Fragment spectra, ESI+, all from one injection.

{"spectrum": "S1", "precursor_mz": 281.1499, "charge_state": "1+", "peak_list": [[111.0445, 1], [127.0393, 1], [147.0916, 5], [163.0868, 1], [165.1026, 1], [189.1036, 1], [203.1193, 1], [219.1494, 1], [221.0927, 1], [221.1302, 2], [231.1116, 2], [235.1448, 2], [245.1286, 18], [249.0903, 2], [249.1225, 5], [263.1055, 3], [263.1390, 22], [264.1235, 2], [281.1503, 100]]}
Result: Ion formula C14H21N2O4+; adduct and structure open. Estimated probability 0.99. RT = 0.6 min.
Fragment ions: 281.1503: precursor | 264.1235: C14H18NO4+ | 263.1390: C14H19N2O3+ | 245.1286: C14H17N2O2+ | 235.1448: C13H19N2O2+ | 221.0927: C11H13N2O3+ | 219.1494: C13H19N2O+ | 165.1026: C9H13N2O+ | 163.0868: C9H11N2O+ | 147.0916: C9H11N2+ | 127.0393: C6H7O3+ | 111.0445: C6H7O2+

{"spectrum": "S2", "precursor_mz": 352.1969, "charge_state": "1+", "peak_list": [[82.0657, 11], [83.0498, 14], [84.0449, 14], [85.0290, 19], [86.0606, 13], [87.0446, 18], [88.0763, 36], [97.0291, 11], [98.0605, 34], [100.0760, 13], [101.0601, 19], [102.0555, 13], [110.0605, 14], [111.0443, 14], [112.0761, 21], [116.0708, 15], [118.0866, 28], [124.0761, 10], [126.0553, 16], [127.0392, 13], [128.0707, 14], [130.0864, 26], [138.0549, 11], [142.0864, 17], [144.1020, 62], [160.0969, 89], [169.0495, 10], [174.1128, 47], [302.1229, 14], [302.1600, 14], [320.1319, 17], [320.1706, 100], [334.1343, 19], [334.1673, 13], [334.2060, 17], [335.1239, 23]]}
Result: Likely formula C15H29NO8 ([M+H]+, ion C15H30NO8+). Class: Organooxygen compounds. Estimated probability 0.94. RT = 0.7 min.
Fragment ions: 320.1706: C14H26NO7+ | 302.1600: C14H24NO6+ | 174.1128: C8H16NO3+ | 169.0495: C8H9O4+ | 160.0969: C7H14NO3+ | 144.1020: C7H14NO2+ | 142.0864: C7H12NO2+ | 138.0549: C7H8NO2+ | 130.0864: C6H12NO2+ | 128.0707: C6H10NO2+ | 127.0392: C6H7O3+ | 126.0553: C6H8NO2+ | 124.0761: C7H10NO+ | 118.0866: C5H12NO2+ | 116.0708: C5H10NO2+ | 112.0761: C6H10NO+ | 111.0443: C6H7O2+ | 110.0605: C6H8NO+ | 102.0555: C4H8NO2+ | 101.0601: C5H9O2+ | 100.0760: C5H10NO+ | 98.0605: C5H8NO+ | 97.0291: C5H5O2+ | 88.0763: C4H10NO+ | 87.0446: C4H7O2+ | 86.0606: C4H8NO+ | 85.0290: C4H5O2+ | 84.0449: C4H6NO+ | 83.0498: C5H7O+ | 82.0657: C5H8N+

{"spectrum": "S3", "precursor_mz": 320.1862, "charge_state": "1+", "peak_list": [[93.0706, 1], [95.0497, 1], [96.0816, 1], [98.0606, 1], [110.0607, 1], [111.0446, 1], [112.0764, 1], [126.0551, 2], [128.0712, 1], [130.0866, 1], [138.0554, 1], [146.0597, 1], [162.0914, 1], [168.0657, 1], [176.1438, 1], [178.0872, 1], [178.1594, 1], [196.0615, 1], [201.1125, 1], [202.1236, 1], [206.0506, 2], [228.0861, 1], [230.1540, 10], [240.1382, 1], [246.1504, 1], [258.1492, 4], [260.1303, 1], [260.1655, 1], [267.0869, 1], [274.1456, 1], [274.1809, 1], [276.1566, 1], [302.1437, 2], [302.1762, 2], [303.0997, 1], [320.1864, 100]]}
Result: Best ion formula, uncertain: C18H26NO4+. Estimated probability 0.67. RT = 0.7 min.
Fragment ions: 320.1864: precursor | 302.1762: C18H24NO3+ | 274.1809: C17H24NO2+ | 260.1655: C16H22NO2+ | 258.1492: C16H20NO2+ | 240.1382: C16H18NO+ | 230.1540: C15H20NO+ | 202.1236: C13H16NO+ | 201.1125: C10H17O4+ | 196.0615: C9H10NO4+ | 178.1594: C12H20N+ | 178.0872: C10H12NO2+ | 176.1438: C12H18N+ | 168.0657: C8H10NO3+ | 162.0914: C10H12NO+ | 146.0597: C9H8NO+ | 138.0554: C7H8NO2+ | 130.0866: C6H12NO2+ | 128.0712: C6H10NO2+ | 126.0551: C6H8NO2+ | 112.0764: C6H10NO+ | 111.0446: C6H7O2+ | 110.0607: C6H8NO+ | 98.0606: C5H8NO+ | 96.0816: C6H10N+ | 95.0497: C6H7O+ | 93.0706: C7H9+

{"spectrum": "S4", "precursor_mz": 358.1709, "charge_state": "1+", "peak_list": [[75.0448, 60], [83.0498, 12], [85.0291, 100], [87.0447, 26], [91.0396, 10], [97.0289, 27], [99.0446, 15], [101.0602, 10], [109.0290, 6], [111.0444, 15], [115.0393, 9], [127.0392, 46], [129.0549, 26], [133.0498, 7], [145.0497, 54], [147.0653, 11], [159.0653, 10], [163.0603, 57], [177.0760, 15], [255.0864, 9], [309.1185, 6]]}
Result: Likely formula C13H24O10 ([M+NH4]+, ion C13H28NO10+). Class: Organooxygen compounds. Estimated probability 1.00. RT = 0.9 min.
Fragment ions: 309.1185: C12H21O9+ | 255.0864: C12H15O6+ | 177.0760: C7H13O5+ | 163.0603: C6H11O5+ | 159.0653: C7H11O4+ | 147.0653: C6H11O4+ | 145.0497: C6H9O4+ | 133.0498: C5H9O4+ | 129.0549: C6H9O3+ | 127.0392: C6H7O3+ | 115.0393: C5H7O3+ | 111.0444: C6H7O2+ | 109.0290: C6H5O2+ | 101.0602: C5H9O2+ | 99.0446: C5H7O2+ | 97.0289: C5H5O2+ | 91.0396: C3H7O3+ | 87.0447: C4H7O2+ | 85.0291: C4H5O2+ | 83.0498: C5H7O+ | 75.0448: C3H7O2+

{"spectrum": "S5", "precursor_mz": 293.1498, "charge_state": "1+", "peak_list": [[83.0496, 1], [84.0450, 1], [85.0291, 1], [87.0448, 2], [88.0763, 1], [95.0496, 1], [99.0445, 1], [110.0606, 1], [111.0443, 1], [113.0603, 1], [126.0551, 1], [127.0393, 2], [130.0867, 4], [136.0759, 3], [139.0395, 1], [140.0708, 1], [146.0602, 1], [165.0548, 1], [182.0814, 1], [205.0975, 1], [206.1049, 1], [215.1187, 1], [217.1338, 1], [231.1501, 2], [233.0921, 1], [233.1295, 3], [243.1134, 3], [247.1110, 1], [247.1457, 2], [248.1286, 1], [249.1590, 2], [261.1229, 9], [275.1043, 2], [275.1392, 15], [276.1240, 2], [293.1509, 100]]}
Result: Ion formula C15H21N2O4+; adduct and structure open. Estimated probability 1.00. RT = 0.7 min.
Fragment ions: 293.1509: precursor | 276.1240: C15H18NO4+ | 275.1392: C15H19N2O3+ | 261.1229: C14H17N2O3+ | 248.1286: C14H18NO3+ | 243.1134: C14H15N2O2+ | 233.1295: C13H17N2O2+ | 233.0921: C12H13N2O3+ | 231.1501: C14H19N2O+ | 217.1338: C13H17N2O+ | 215.1187: C13H15N2O+ | 205.0975: C11H13N2O2+ | 182.0814: C9H12NO3+ | 165.0548: C9H9O3+ | 146.0602: C9H8NO+ | 140.0708: C7H10NO2+ | 139.0395: C7H7O3+ | 136.0759: C8H10NO+ | 130.0867: C6H12NO2+ | 127.0393: C6H7O3+ | 126.0551: C6H8NO2+ | 113.0603: C6H9O2+ | 111.0443: C6H7O2+ | 110.0606: C6H8NO+ | 99.0445: C5H7O2+ | 95.0496: C6H7O+ | 88.0763: C4H10NO+ | 87.0448: C4H7O2+ | 85.0291: C4H5O2+ | 84.0450: C4H6NO+ | 83.0496: C5H7O+

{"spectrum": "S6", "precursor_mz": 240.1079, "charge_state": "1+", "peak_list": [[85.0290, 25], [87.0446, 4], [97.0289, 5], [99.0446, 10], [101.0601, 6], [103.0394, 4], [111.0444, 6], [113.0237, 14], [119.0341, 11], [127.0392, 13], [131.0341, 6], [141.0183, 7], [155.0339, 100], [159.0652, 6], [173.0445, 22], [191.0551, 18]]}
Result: Likely formula C8H14O7 ([M+NH4]+, ion C8H18NO7+). Estimated probability 0.99. RT = 0.9 min.
Fragment ions: 191.0551: C7H11O6+ | 173.0445: C7H9O5+ | 159.0652: C7H11O4+ | 155.0339: C7H7O4+ | 141.0183: C6H5O4+ | 131.0341: C5H7O4+ | 127.0392: C6H7O3+ | 119.0341: C4H7O4+ | 113.0237: C5H5O3+ | 111.0444: C6H7O2+ | 103.0394: C4H7O3+ | 101.0601: C5H9O2+ | 99.0446: C5H7O2+ | 97.0289: C5H5O2+ | 87.0446: C4H7O2+ | 85.0290: C4H5O2+

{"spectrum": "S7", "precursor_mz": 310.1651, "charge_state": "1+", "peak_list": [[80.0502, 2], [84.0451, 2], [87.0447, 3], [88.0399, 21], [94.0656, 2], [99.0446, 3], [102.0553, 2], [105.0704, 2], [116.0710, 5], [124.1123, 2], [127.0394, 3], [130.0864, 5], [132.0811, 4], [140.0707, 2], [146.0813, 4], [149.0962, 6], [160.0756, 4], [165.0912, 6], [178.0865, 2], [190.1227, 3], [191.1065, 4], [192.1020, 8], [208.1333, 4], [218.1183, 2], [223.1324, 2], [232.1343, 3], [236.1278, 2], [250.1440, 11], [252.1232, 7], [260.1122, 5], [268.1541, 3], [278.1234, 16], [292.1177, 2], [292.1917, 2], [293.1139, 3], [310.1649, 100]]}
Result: Ion formula C16H24NO5+; adduct and structure open. Estimated probability 0.97. RT = 0.7 min.
Fragment ions: 310.1649: precursor | 268.1541: C14H22NO4+ | 252.1232: C13H18NO4+ | 250.1440: C14H20NO3+ | 236.1278: C13H18NO3+ | 232.1343: C14H18NO2+ | 223.1324: C13H19O3+ | 218.1183: C13H16NO2+ | 208.1333: C12H18NO2+ | 192.1020: C11H14NO2+ | 191.1065: C12H15O2+ | 190.1227: C12H16NO+ | 178.0865: C10H12NO2+ | 165.0912: C10H13O2+ | 160.0756: C10H10NO+ | 149.0962: C10H13O+ | 146.0813: C6H12NO3+ | 140.0707: C7H10NO2+ | 132.0811: C9H10N+ | 130.0864: C6H12NO2+ | 127.0394: C6H7O3+ | 124.1123: C8H14N+ | 116.0710: C5H10NO2+ | 105.0704: C8H9+ | 102.0553: C4H8NO2+ | 99.0446: C5H7O2+ | 94.0656: C6H8N+ | 88.0399: C3H6NO2+ | 87.0447: C4H7O2+ | 84.0451: C4H6NO+ | 80.0502: C5H6N+

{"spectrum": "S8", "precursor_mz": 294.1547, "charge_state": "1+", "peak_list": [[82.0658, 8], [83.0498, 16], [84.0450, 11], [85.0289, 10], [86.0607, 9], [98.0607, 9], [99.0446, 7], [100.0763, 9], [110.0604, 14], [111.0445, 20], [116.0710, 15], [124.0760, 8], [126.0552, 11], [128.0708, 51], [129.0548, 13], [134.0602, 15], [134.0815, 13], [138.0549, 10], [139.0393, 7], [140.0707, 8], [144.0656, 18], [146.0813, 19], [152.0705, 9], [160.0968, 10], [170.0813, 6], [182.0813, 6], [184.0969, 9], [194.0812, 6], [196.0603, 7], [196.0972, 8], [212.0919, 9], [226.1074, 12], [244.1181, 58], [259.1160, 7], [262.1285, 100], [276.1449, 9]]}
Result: Likely formula C12H23NO7 ([M+H]+, ion C12H24NO7+). Class: Organooxygen compounds. Estimated probability 0.97. RT = 0.9 min.
Fragment ions: 276.1449: C12H22NO6+ | 262.1285: C11H20NO6+ | 244.1181: C11H18NO5+ | 226.1074: C11H16NO4+ | 212.0919: C10H14NO4+ | 196.0972: C10H14NO3+ | 196.0603: C9H10NO4+ | 194.0812: C10H12NO3+ | 184.0969: C9H14NO3+ | 182.0813: C9H12NO3+ | 160.0968: C7H14NO3+ | 152.0705: C8H10NO2+ | 146.0813: C6H12NO3+ | 144.0656: C6H10NO3+ | 140.0707: C7H10NO2+ | 139.0393: C7H7O3+ | 138.0549: C7H8NO2+ | 134.0815: C5H12NO3+ | 134.0602: C8H8NO+ | 129.0548: C6H9O3+ | 128.0708: C6H10NO2+ | 126.0552: C6H8NO2+ | 124.0760: C7H10NO+ | 116.0710: C5H10NO2+ | 111.0445: C6H7O2+ | 110.0604: C6H8NO+ | 100.0763: C5H10NO+ | 99.0446: C5H7O2+ | 98.0607: C5H8NO+ | 86.0607: C4H8NO+ | 85.0289: C4H5O2+ | 84.0450: C4H6NO+ | 83.0498: C5H7O+ | 82.0658: C5H8N+

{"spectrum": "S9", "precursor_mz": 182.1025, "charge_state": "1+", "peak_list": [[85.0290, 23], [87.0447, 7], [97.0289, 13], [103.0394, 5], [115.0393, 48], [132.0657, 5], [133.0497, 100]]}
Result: Likely formula C6H12O5 ([M+NH4]+, ion C6H16NO5+). Class: Organooxygen compounds. Estimated probability 0.98. RT = 0.8 min.
Fragment ions: 133.0497: C5H9O4+ | 115.0393: C5H7O3+ | 103.0394: C4H7O3+ | 97.0289: C5H5O2+ | 87.0447: C4H7O2+ | 85.0290: C4H5O2+
Structure candidates for C6H12O5 [M+NH4]+, most likely first: Methyl alpha-arabinofuranoside, COC1OC(CO)C(O)C1O, p=0.23 | COC1OCC(O)C(O)C1O, p=0.21 | 2-(hydroxymethyl)-2-methoxyoxolane-3,4-diol, COC1(CO)OCC(O)C1O, p=0.03 | 4-(hydroxymethyl)-2-methoxyoxolane-3,4-diol, COC1OCC(O)(CO)C1O (in silico), p=0.03 | not listed, p=0.50

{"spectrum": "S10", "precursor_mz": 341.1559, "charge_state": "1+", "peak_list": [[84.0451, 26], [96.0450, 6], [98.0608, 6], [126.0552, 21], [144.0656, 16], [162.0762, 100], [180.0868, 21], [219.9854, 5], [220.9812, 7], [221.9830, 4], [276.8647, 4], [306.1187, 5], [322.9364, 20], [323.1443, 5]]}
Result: Likely formula C12H24N2O9 ([M+H]+, ion C12H25N2O9+). Estimated probability 0.99. RT = 0.5 min.
Fragment ions: 323.1443: C12H23N2O8+ | 306.1187: C12H20NO8+ | 180.0868: C6H14NO5+ | 162.0762: C6H12NO4+ | 144.0656: C6H10NO3+ | 126.0552: C6H8NO2+ | 98.0608: C5H8NO+ | 96.0450: C5H6NO+ | 84.0451: C4H6NO+

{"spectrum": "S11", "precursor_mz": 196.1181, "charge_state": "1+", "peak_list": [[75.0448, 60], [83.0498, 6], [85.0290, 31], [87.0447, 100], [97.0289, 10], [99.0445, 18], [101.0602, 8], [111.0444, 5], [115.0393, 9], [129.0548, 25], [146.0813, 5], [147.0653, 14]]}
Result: Ion formula C7H18NO5+; adduct and structure open. Class: Organooxygen compounds. Estimated probability 1.00. RT = 0.9 min.
Fragment ions: 147.0653: C6H11O4+ | 129.0548: C6H9O3+ | 115.0393: C5H7O3+ | 111.0444: C6H7O2+ | 101.0602: C5H9O2+ | 99.0445: C5H7O2+ | 97.0289: C5H5O2+ | 87.0447: C4H7O2+ | 85.0290: C4H5O2+ | 83.0498: C5H7O+ | 75.0448: C3H7O2+

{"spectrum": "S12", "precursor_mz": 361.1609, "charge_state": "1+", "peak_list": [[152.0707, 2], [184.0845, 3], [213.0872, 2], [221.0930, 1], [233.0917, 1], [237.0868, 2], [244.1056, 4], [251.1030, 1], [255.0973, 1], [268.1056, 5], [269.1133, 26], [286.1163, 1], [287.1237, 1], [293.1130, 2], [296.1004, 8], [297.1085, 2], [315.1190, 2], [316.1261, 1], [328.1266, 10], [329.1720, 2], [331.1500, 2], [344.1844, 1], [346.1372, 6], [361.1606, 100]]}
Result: Likely formula C15H24N2O8 ([M+H]+, ion C15H25N2O8+). Class: Carboxylic acids and derivatives. Estimated probability 0.96. RT = 0.6 min.
Fragment ions: 361.1606: precursor | 346.1372: C14H22N2O8+• | 331.1500: C14H23N2O7+ | 328.1266: C14H20N2O7+• | 315.1190: C13H19N2O7+ | 297.1085: C13H17N2O6+ | 296.1004: C13H16N2O6+• | 293.1130: C14H17N2O5+ | 287.1237: C12H19N2O6+ | 269.1133: C12H17N2O5+ | 268.1056: C12H16N2O5+• | 255.0973: C11H15N2O5+ | 251.1030: C12H15N2O4+ | 244.1056: C10H16N2O5+• | 233.0917: C12H13N2O3+ | 213.0872: C9H13N2O4+ | 184.0845: C8H12N2O3+• | 152.0707: C8H10NO2+

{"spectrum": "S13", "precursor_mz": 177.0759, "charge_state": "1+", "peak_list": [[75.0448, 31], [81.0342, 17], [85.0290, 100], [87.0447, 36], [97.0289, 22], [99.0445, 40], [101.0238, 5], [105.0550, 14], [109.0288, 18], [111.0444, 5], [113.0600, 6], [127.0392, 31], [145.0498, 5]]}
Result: Ion formula C7H13O5+; adduct and structure open. Possibly formed in the source. Estimated probability 1.00. RT = 0.9 min.
Fragment ions: 145.0498: C6H9O4+ | 127.0392: C6H7O3+ | 113.0600: C6H9O2+ | 111.0444: C6H7O2+ | 109.0288: C6H5O2+ | 105.0550: C4H9O3+ | 101.0238: C4H5O3+ | 99.0445: C5H7O2+ | 97.0289: C5H5O2+ | 87.0447: C4H7O2+ | 85.0290: C4H5O2+ | 81.0342: C5H5O+ | 75.0448: C3H7O2+

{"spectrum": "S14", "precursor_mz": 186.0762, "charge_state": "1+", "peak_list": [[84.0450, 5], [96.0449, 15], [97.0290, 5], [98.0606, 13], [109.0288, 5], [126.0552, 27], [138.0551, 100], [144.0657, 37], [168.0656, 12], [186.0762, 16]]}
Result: Ion formula C8H12NO4+; adduct and structure open. Class: Organooxygen compounds. Possibly formed in the source. Estimated probability 1.00. RT = 0.9 min.
Fragment ions: 186.0762: precursor | 168.0656: C8H10NO3+ | 144.0657: C6H10NO3+ | 138.0551: C7H8NO2+ | 126.0552: C6H8NO2+ | 109.0288: C6H5O2+ | 98.0606: C5H8NO+ | 97.0290: C5H5O2+ | 96.0449: C5H6NO+ | 84.0450: C4H6NO+

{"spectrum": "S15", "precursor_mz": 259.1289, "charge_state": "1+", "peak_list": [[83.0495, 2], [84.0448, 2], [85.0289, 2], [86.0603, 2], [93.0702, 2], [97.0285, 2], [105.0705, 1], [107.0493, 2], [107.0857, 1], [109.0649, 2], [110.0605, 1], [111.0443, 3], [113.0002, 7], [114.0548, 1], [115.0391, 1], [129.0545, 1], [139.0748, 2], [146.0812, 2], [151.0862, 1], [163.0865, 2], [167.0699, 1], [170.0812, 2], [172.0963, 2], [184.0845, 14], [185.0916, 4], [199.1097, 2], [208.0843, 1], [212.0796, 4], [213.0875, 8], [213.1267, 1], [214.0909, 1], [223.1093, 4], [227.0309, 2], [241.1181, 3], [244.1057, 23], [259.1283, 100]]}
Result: Likely formula C11H18N2O5 ([M+H]+, ion C11H19N2O5+). Estimated probability 0.94. RT = 0.8 min.
Fragment ions: 259.1283: precursor | 244.1057: C10H16N2O5+• | 241.1181: C11H17N2O4+ | 213.0875: C9H13N2O4+ | 212.0796: C9H12N2O4+• | 185.0916: C8H13N2O3+ | 184.0845: C8H12N2O3+• | 172.0963: C8H14NO3+ | 170.0812: C8H12NO3+ | 167.0699: C9H11O3+ | 163.0865: C9H11N2O+ | 151.0862: C8H11N2O+ | 146.0812: C6H12NO3+ | 139.0748: C8H11O2+ | 129.0545: C6H9O3+ | 115.0391: C5H7O3+ | 114.0548: C5H8NO2+ | 111.0443: C6H7O2+ | 110.0605: C6H8NO+ | 109.0649: C7H9O+ | 107.0857: C8H11+ | 107.0493: C7H7O+ | 105.0705: C8H9+ | 97.0285: C5H5O2+ | 93.0702: C7H9+ | 86.0603: C4H8NO+ | 85.0289: C4H5O2+ | 84.0448: C4H6NO+ | 83.0495: C5H7O+

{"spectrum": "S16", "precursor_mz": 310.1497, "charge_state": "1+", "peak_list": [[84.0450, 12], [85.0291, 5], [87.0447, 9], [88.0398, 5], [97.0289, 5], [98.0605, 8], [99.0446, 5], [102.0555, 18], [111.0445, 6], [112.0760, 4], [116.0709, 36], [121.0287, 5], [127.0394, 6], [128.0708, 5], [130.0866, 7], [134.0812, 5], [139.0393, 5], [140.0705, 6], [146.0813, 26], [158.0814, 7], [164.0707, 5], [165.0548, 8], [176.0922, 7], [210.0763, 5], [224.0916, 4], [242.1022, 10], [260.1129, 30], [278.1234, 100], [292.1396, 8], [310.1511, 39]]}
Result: Ion formula C12H24NO8+; adduct and structure open. Class: Organooxygen compounds. Estimated probability 1.00. RT = 0.9 min.
Fragment ions: 310.1511: precursor | 292.1396: C12H22NO7+ | 278.1234: C11H20NO7+ | 260.1129: C11H18NO6+ | 242.1022: C11H16NO5+ | 224.0916: C11H14NO4+ | 210.0763: C10H12NO4+ | 176.0922: C7H14NO4+ | 165.0548: C9H9O3+ | 164.0707: C9H10NO2+ | 158.0814: C7H12NO3+ | 146.0813: C6H12NO3+ | 140.0705: C7H10NO2+ | 139.0393: C7H7O3+ | 134.0812: C5H12NO3+ | 130.0866: C6H12NO2+ | 128.0708: C6H10NO2+ | 127.0394: C6H7O3+ | 121.0287: C7H5O2+ | 116.0709: C5H10NO2+ | 112.0760: C6H10NO+ | 111.0445: C6H7O2+ | 102.0555: C4H8NO2+ | 99.0446: C5H7O2+ | 98.0605: C5H8NO+ | 97.0289: C5H5O2+ | 88.0398: C3H6NO2+ | 87.0447: C4H7O2+ | 85.0291: C4H5O2+ | 84.0450: C4H6NO+

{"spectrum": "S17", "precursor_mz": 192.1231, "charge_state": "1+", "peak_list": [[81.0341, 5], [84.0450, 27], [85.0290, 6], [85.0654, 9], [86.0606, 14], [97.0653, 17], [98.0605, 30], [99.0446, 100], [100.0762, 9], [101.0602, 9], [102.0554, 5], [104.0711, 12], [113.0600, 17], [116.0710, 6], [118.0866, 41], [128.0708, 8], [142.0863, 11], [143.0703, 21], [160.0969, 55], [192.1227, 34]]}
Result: Ion formula C8H18NO4+; adduct and structure open. Estimated probability 1.00. RT = 0.9 min.
Fragment ions: 192.1227: precursor | 160.0969: C7H14NO3+ | 143.0703: C7H11O3+ | 142.0863: C7H12NO2+ | 128.0708: C6H10NO2+ | 118.0866: C5H12NO2+ | 116.0710: C5H10NO2+ | 113.0600: C6H9O2+ | 104.0711: C4H10NO2+ | 102.0554: C4H8NO2+ | 101.0602: C5H9O2+ | 100.0762: C5H10NO+ | 99.0446: C5H7O2+ | 98.0605: C5H8NO+ | 97.0653: C6H9O+ | 86.0606: C4H8NO+ | 85.0654: C5H9O+ | 85.0290: C4H5O2+ | 84.0450: C4H6NO+ | 81.0341: C5H5O+

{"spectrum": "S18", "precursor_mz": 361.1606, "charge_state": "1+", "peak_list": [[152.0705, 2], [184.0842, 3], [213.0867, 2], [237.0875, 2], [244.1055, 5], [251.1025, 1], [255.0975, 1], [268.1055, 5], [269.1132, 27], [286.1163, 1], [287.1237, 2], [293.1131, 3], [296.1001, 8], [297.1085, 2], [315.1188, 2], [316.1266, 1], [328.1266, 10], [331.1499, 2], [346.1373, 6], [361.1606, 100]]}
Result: Likely formula C15H24N2O8 ([M+H]+, ion C15H25N2O8+). Class: Carboxylic acids and derivatives. Estimated probability 0.97. RT = 1.0 min.
Fragment ions: 361.1606: precursor | 346.1373: C14H22N2O8+• | 331.1499: C14H23N2O7+ | 328.1266: C14H20N2O7+• | 315.1188: C13H19N2O7+ | 297.1085: C13H17N2O6+ | 296.1001: C13H16N2O6+• | 293.1131: C14H17N2O5+ | 287.1237: C12H19N2O6+ | 269.1132: C12H17N2O5+ | 268.1055: C12H16N2O5+• | 255.0975: C11H15N2O5+ | 251.1025: C12H15N2O4+ | 244.1055: C10H16N2O5+• | 213.0867: C9H13N2O4+ | 184.0842: C8H12N2O3+• | 152.0705: C8H10NO2+

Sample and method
Source given for the study: environmental samples
Instrument: Q Exactive
Preparation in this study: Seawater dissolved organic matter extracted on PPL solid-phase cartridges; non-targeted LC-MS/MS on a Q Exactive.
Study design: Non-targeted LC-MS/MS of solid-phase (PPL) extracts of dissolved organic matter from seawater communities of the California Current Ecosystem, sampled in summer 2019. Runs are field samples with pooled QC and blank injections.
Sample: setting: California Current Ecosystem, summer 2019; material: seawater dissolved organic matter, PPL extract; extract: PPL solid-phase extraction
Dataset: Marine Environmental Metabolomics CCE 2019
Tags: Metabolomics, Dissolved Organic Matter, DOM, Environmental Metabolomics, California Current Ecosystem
